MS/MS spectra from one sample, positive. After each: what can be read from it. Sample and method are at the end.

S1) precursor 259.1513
130.065 138 / 143.073 66 / 151.073 204 / 163.073 42 C6H7N6+ / 165.088 999 C6H9N6+ / 166.093 36 / 178.042 81 / 180.038 84 / 195.099 638 C7H11N6O+ / 203.070 59 / 214.086 50 / 227.125 172 C8H15N6O2+ / 231.065 199 / 242.083 41
Call: C9H19N6O3+; most likely C9H18N6O3 as [M+H]+. No structure assigned. RT = 0.8 min.
Possible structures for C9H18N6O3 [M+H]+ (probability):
COCNc1nc(NCOC)nc(NCOC)n1, p=0.45
COCNc1nc(N)nc(N(COC)COC)n1, p=0.24
other, p=0.31

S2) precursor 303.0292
113.060 340 C6H9O2+ / 118.065 175 C8H8N+ / 130.065 168 C9H8N+ / 146.060 174 C9H8NO+ / 158.060 222 C10H8NO+ / 162.078 99 / 163.086 212 C9H11N2O+ / 175.087 131 C10H11N2O+ / 176.070 139 C10H10NO2+ / 206.036 152 C11H9ClNO+ / 219.032 191 C11H8ClN2O+ / 255.008 166 C11H9Cl2N2O+ / 273.019 999 C11H11Cl2N2O2+ / 285.019 524 C12H11Cl2N2O2+
Call: C12H13Cl2N2O3+; most likely C12H12Cl2N2O3 as [M+H]+. No structure assigned. RT = 0.9 min

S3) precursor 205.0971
86.060 52 / 100.076 483 / 138.055 85 / 140.070 65 / 142.086 45 / 144.081 90 C10H10N+ / 146.060 552 C9H8NO+ / 159.092 70 C10H11N2+ / 160.097 80 / 168.065 42 / 188.035 58 / 188.070 999 C11H10NO2+ / 189.074 69 / 205.098 47 C11H13N2O2+ (precursor)
Call: Level 3: C11H12N2O2 | [M+H]+ | Tryptophan or isomer | NC(Cc1c[nH]c2ccccc12)C(=O)O Alternative with the same formula: O=C(O)CNCc1c[nH]c2ccccc12. Class: Indoles and derivatives. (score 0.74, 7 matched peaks). RT = 0.5 min

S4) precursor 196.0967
81.070 335 C6H9+ / 95.049 81 C6H7O+ / 109.065 371 C7H9O+ / 110.060 235 C6H8NO+ / 123.044 73 C7H7O2+ / 133.065 123 C9H9O+ / 136.039 999 C7H6NO2+ / 137.060 939 C8H9O2+ / 151.075 114 C9H11O2+ / 154.050 185 C7H8NO3+ / 178.050 659 / 178.085 73 / 179.070 72 C10H11O3+ / 196.097 304 C10H14NO3+ (precursor)
Call: Ion formula C10H14NO3+; adduct and structure open. RT = 1.0 min

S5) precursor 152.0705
79.054 236 C6H7+ / 83.049 47 C5H7O+ / 93.070 49 C7H9+ / 95.049 50 C6H7O+ / 105.070 49 / 107.049 261 C7H7O+ / 107.085 62 / 110.060 999 C6H8NO+ / 111.044 53 C6H7O2+ / 121.028 55 C7H5O2+ / 125.060 50 C7H9O2+ / 135.044 102 C8H7O2+ / 135.092 46 / 152.070 203 C8H10NO2+ (precursor)
Call: Ion formula C8H10NO2+; adduct and structure open. RT = 1.0 min

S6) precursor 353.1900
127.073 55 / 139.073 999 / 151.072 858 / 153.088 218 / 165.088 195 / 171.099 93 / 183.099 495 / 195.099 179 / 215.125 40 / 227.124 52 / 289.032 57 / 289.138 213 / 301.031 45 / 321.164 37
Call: No confident match or formula. RT = 0.7 min

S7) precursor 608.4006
58.065 217 C3H8N+ / 86.060 121 C4H8NO+ / 100.112 158 C6H14N+ / 114.055 479 C5H8NO2+ / 157.097 408 C7H13N2O2+ / 175.107 158 C7H15N2O3+ / 194.117 999 C11H16NO2+ / 212.128 111 C11H18NO3+ / 271.166 143 C13H23N2O4+ / 340.222 124 C17H30N3O4+ / 368.255 162 C19H34N3O4+ / 453.307 672 C23H41N4O5+ / 481.301 525 C24H41N4O6+ / 608.402 215 C31H54N5O7+ (precursor)
Call: C31H54N5O7+; most likely C31H53N5O7 as [M+H]+. No structure assigned. Likely class: Peptidomimetics. RT = 0.8 min.
Possible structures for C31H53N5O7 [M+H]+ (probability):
CCC(C)C1NC(=O)C2CCCN2C(=O)C(C(C)CC)OC(=O)CCNC(=O)C(C)N(C)C(=O)C(C(C)CC)N(C)C1=O, p=0.07
CCC(C)C1N=C(O)C2CCCN2C(=O)C(CC(C)C)OC(=O)CCN=C(O)C(C)N(C)C(=O)C(C(C)CC)N(C)C1=O, p=0.06
other, p=0.87

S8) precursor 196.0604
81.070 397 C6H9+ / 95.049 89 C6H7O+ / 97.028 84 C5H5O2+ / 105.070 95 C8H9+ / 109.065 430 C7H9O+ / 110.060 98 C6H8NO+ / 133.065 131 / 136.039 767 C7H6NO2+ / 137.059 999 C8H9O2+ / 151.075 139 / 154.050 174 C7H8NO3+ / 165.088 136 / 178.050 297 C9H8NO3+ / 178.086 120
Call: C9H10NO4+; most likely C9H9NO4 as [M+H]+. No structure assigned. RT = 0.8 min

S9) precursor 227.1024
70.065 990 C4H8N+ / 116.071 632 C5H10NO2+ / 120.044 513 C7H6NO+ / 121.048 858 / 151.073 728 / 153.054 841 C8H9O3+ / 165.088 484 / 167.070 985 C9H11O3+ / 181.097 515 C9H13N2O2+ / 195.024 590 / 195.065 475 / 209.092 999 C10H13N2O3+ / 209.117 874 / 227.103 703 C10H15N2O4+ (precursor)
Call: Ion formula C10H15N2O4+; adduct and structure open. Likely class: Carboxylic acids and derivatives. RT = 0.4 min.
Possible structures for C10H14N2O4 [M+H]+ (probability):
Carbidopa, CC(Cc1ccc(O)c(O)c1)(NN)C(=O)O, p=0.10
Proxibarbal, C=CCC1(CC(C)O)C(=O)NC(=O)NC1=O, p=0.05
Cyclo(Pro-Glu), O=C(O)CCC1NC(=O)C2CCCN2C1=O, p=0.05
other, p=0.80

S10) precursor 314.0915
97.028 490 C5H5O2+ / 136.062 999 C5H6N5+ protonated adenine / 143.016 39 C6H7O2S+ / 164.056 52 C6H6N5O+ / 296.081 44 / 314.091 119 C11H16N5O4S+ (precursor)
Call: C11H15N5O4S, seen as [M+H]+. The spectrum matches 5'-Deoxy-5'-(methylsulfinyl)adenosine, CS(=O)CC1OC(n2cnc3c(N)ncnc32)C(O)C1O (MSI level 2). Class: Nucleosides, nucleotides, and analogues / 5'-deoxyribonucleosides. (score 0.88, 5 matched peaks). RT = 0.4 min

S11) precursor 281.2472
55.055 395 C4H7+ / 57.070 408 C4H9+ / 69.070 999 C5H9+ / 81.070 605 C6H9+ / 83.085 913 C6H11+ / 95.085 710 C7H11+ / 97.101 994 C7H13+ / 109.101 486 C8H13+ / 111.117 498 C8H15+ / 133.101 414 C10H13+ / 147.117 315 C11H15+ / 161.132 300 / 245.226 728 C18H29+ / 263.237 500 C18H31O+
Call: Ion formula C18H33O2+; adduct and structure open. Likely class: Fatty Acyls. RT = 0.9 min

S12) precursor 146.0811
55.054 75 C4H7+ / 69.070 72 C5H9+ / 72.044 70 C3H6NO+ / 72.081 614 C4H10N+ / 86.096 254 / 91.054 97 / 99.044 100 C5H7O2+ / 100.076 999 C5H10NO+ / 100.112 130 / 104.107 117 / 118.065 229 / 122.019 72 / 128.049 72 / 128.107 75
Call: C6H12NO3+; most likely C6H11NO3 as [M+H]+. No structure assigned. Likely class: Carboxylic acids and derivatives. RT = 0.6 min.
Possible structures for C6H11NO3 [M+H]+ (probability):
2-formamido-3-methylbutanoic acid, CC(C)C(NC=O)C(=O)O, p=0.48
other, p=0.52

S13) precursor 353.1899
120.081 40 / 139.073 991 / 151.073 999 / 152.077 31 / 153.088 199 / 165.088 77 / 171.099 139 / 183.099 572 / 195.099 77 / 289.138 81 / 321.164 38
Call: No confident match or formula. RT = 0.5 min

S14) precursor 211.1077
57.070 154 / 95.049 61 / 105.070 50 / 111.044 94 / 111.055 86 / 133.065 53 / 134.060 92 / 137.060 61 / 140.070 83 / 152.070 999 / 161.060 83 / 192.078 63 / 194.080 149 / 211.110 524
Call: Unassigned. RT = 0.5 min

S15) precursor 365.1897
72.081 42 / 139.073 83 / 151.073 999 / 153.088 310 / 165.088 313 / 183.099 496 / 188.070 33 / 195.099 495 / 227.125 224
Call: No annotation. RT = 0.5 min

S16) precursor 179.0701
57.034 75 C3H5O+ / 79.054 104 C6H7+ / 91.054 73 C7H7+ / 95.049 679 C6H7O+ / 105.070 401 C8H9+ / 107.049 171 C7H7O+ / 119.049 222 C8H7O+ / 133.065 477 C9H9O+ / 135.044 315 C8H7O2+ / 137.060 180 C8H9O2+ / 138.055 135 / 151.075 130 C9H11O2+ / 161.059 817 C10H9O2+ / 179.070 999 C10H11O3+ (precursor)
Call: C10H11O3+; most likely C10H10O3 as [M+H]+. No structure assigned. RT = 0.6 min

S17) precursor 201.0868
86.060 62 C4H8NO+ / 127.086 83 C6H11N2O+ / 139.073 44 / 139.086 268 C7H11N2O+ / 140.070 207 C7H10NO2+ / 155.081 999 C7H11N2O2+ / 156.085 44 / 157.097 68 C7H13N2O2+ / 165.091 50 / 183.076 744 C8H11N2O3+ / 183.100 54 / 184.080 40 / 201.087 40 C8H13N2O4+ (precursor)
Call: C8H13N2O4+; most likely C8H12N2O4 as [M+H]+. No structure assigned. RT = 0.6 min

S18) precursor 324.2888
57.070 123 C4H9+ / 62.060 999 C2H8NO+ / 67.054 150 C5H7+ / 69.070 148 C5H9+ / 71.086 106 C5H11+ / 81.070 155 C6H9+ / 83.086 129 C6H11+ / 95.085 196 C7H11+ / 97.101 102 C7H13+ / 136.062 99 / 165.066 143 / 265.252 92 C18H33O+ / 276.994 274 / 324.289 175 C20H38NO2+ (precursor)
Call: NAE 18:2, C20H37NO2, [M+H]+; N-acylethanolamine by its class-specific fragments. RT = 0.9 min

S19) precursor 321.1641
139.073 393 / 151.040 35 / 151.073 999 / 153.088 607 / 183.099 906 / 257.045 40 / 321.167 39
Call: Unknown. RT = 0.5 min

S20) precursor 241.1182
70.065 434 C4H8N+ / 135.092 112 C8H11N2+ / 137.060 150 C8H9O2+ / 156.994 109 / 158.985 253 / 163.086 671 C9H11N2O+ / 181.097 283 C9H13N2O2+ / 195.113 328 C10H15N2O2+ / 198.022 108 / 198.112 120 C10H16NO3+ / 199.116 335 / 218.994 109 / 223.108 999 C11H15N2O3+ / 241.121 233 C11H17N2O4+ (precursor)
Call: Ion formula C11H17N2O4+; adduct and structure open. RT = 0.7 min

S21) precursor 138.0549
67.054 33 C5H7+ / 79.054 37 C6H7+ / 81.070 64 / 91.054 51 / 93.070 42 / 94.065 166 C6H8N+ / 95.049 63 C6H7O+ / 109.065 69 / 109.076 43 / 119.049 67 / 120.044 156 C7H6NO+ / 121.028 251 C7H5O2+ / 121.076 147 / 138.055 999 C7H8NO2+ (precursor)
Call: Ion formula C7H8NO2+; adduct and structure open. RT = 0.6 min

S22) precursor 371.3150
55.055 75 C4H7+ / 57.070 175 C4H9+ / 71.086 243 C5H11+ / 83.049 56 / 101.060 455 C5H9O2+ / 111.044 424 C6H7O2+ / 129.054 804 C6H9O3+ / 147.065 999 C6H11O4+ / 148.069 40 / 203.022 42 / 215.125 47 / 220.049 47 / 257.043 35 / 330.085 74
Call: Tentative: Di(2-ethylhexyl) adipate (C22H42O4, [M+H]+), CCCCC(CC)COC(=O)CCCCC(=O)OCC(CC)CCCC, or a close isomer. (Lipids and lipid-like molecules > Fatty Acyls). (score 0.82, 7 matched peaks). RT = 0.5 min

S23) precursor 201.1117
79.054 271 C6H7+ / 81.070 247 C6H9+ / 93.070 250 C7H9+ / 95.085 268 C7H11+ / 113.023 478 C5H5O3+ / 119.085 327 C9H11+ / 121.076 312 / 131.974 380 / 137.096 451 C9H13O+ / 139.073 274 / 147.080 268 C10H11O+ / 155.081 313 / 165.091 858 C10H13O2+ / 183.102 999 C10H15O3+
Call: Ion formula C10H17O4+; adduct and structure open. RT = 1.0 min

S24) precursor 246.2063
62.060 35 C2H8NO+ / 73.028 38 C3H5O2+ / 85.028 26 C4H5O2+ / 86.096 37 C5H12N+ / 102.091 168 C5H12NO+ / 106.086 149 C4H12NO2+ / 123.117 28 C9H15+ / 146.117 247 C7H16NO2+ / 151.073 194 / 152.078 26 / 165.088 59 / 195.099 32 / 205.010 221 / 246.206 999 C13H28NO3+ (precursor)
Call: Ion formula C13H28NO3+; adduct and structure open. RT = 0.5 min

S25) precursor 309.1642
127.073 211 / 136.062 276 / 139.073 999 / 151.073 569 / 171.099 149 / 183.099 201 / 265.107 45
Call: No annotation. RT = 0.4 min

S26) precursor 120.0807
65.039 205 C5H5+ / 79.054 19 C6H7+ / 91.054 160 C7H7+ / 92.049 310 C6H6N+ / 93.033 59 / 93.053 14 / 93.070 101 C7H9+ / 95.049 12 / 103.054 182 C8H7+ / 111.044 10 / 120.081 999 C8H10N+ (precursor)
Call: Ion formula C8H10N+; adduct and structure open. RT = 0.6 min

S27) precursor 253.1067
152.070 221 / 166.086 62 / 175.075 220 C11H11O2+ / 189.090 108 C12H13O2+ / 191.106 69 C12H15O2+ / 193.084 87 / 194.081 361 / 195.065 60 C10H11O4+ / 209.117 114 C12H17O3+ / 211.059 59 C10H11O5+ / 212.128 144 / 217.085 67 C13H13O3+ / 235.096 999 C13H15O4+ / 236.100 67
Call: C13H17O5+; most likely C13H16O5 as [M+H]+. No structure assigned. RT = 0.7 min

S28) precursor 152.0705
79.054 173 C6H7+ / 83.049 48 C5H7O+ / 105.070 39 / 107.049 207 C7H7O+ / 107.085 46 / 109.076 175 / 110.060 921 C6H8NO+ / 111.044 47 C6H7O2+ / 121.028 52 C7H5O2+ / 125.060 46 C7H9O2+ / 125.071 278 / 135.044 81 C8H7O2+ / 136.039 275 C7H6NO2+ / 152.070 999 C8H10NO2+ (precursor)
Call: Ion formula C8H10NO2+; adduct and structure open. RT = 0.6 min.
Possible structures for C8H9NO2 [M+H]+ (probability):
Acetaminophen, CC(=O)Nc1ccc(O)cc1, p=0.18
1-(4-amino-2-hydroxyphenyl)ethanone, CC(=O)c1ccc(N)cc1O, p=0.05
3-Acetamidophenol, CC(=O)Nc1cccc(O)c1, p=0.04
other, p=0.73

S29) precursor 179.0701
57.034 90 C3H5O+ / 79.054 87 C6H7+ / 91.054 81 C7H7+ / 95.049 688 C6H7O+ / 105.070 414 C8H9+ / 107.049 143 C7H7O+ / 119.049 219 C8H7O+ / 133.065 482 C9H9O+ / 135.044 260 C8H7O2+ / 136.039 75 / 137.060 168 C8H9O2+ / 151.075 125 C9H11O2+ / 161.059 807 C10H9O2+ / 179.070 999 C10H11O3+ (precursor)
Call: C10H11O3+; most likely C10H10O3 as [M+H]+. No structure assigned. RT = 1.0 min

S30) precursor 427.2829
95.085 142 C7H11+ / 107.085 132 C8H11+ / 112.050 272 / 135.117 126 C10H15+ / 139.073 160 / 159.027 414 / 213.127 258 C15H17O+ / 291.069 194 / 321.257 126 C24H33+ / 349.252 798 C25H33O+ / 350.256 127 / 367.262 999 C25H35O2+ / 368.266 168 / 427.285 137 C27H39O4+ (precursor)
Call: Ion formula C27H39O4+; adduct and structure open. RT = 0.4 min

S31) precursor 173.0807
67.054 490 C5H7+ / 71.049 195 C4H7O+ / 81.070 396 C6H9+ / 95.049 123 C6H7O+ / 109.065 631 C7H9O+ / 109.101 721 / 111.044 250 C6H7O2+ / 113.060 314 C6H9O2+ / 127.075 419 C7H11O2+ / 137.060 999 C8H9O2+ / 150.014 235 / 155.070 262 C8H11O3+ / 156.044 307 / 173.081 148 C8H13O4+ (precursor)
Call: Ion formula C8H13O4+; adduct and structure open. RT = 0.9 min

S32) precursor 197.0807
81.070 264 C6H9+ / 97.028 71 C5H5O2+ / 109.065 288 C7H9O+ / 125.023 125 C6H5O3+ / 125.060 76 C7H9O2+ / 133.065 90 C9H9O+ / 137.060 703 C8H9O2+ / 139.039 88 C7H7O3+ / 142.050 110 / 151.075 91 C9H11O2+ / 153.091 253 C9H13O2+ / 180.102 73 / 181.086 117 / 197.081 999 C10H13O4+ (precursor)
Call: Ion formula C10H13O4+; adduct and structure open. RT = 0.6 min

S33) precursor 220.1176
74.060 124 / 80.026 302 / 85.065 146 C5H9O+ / 86.096 81 C5H12N+ / 90.055 999 C3H8NO2+ / 103.075 80 C5H11O2+ / 116.034 140 C4H6NO3+ / 120.057 973 / 123.117 99 / 124.076 88 C7H10NO+ / 175.085 170 / 184.097 230 C9H14NO3+ / 202.107 348 C9H16NO4+ / 220.116 391 C9H18NO5+ (precursor)
Call: Tentative: pantothenic acid (C9H17NO5, [M+H]+), CC(C)(CO)C(O)C(=O)NCCC(=O)O, or a close isomer. Compound class: Organooxygen compounds. RT = 0.4 min

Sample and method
Species: Alternaria
MS platform: Q Exactive
Sample: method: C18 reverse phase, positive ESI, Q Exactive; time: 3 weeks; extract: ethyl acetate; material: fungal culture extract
Title: Chemical and Genetic Fungal Diversity
Keywords: LCMS, ALTERNARIA
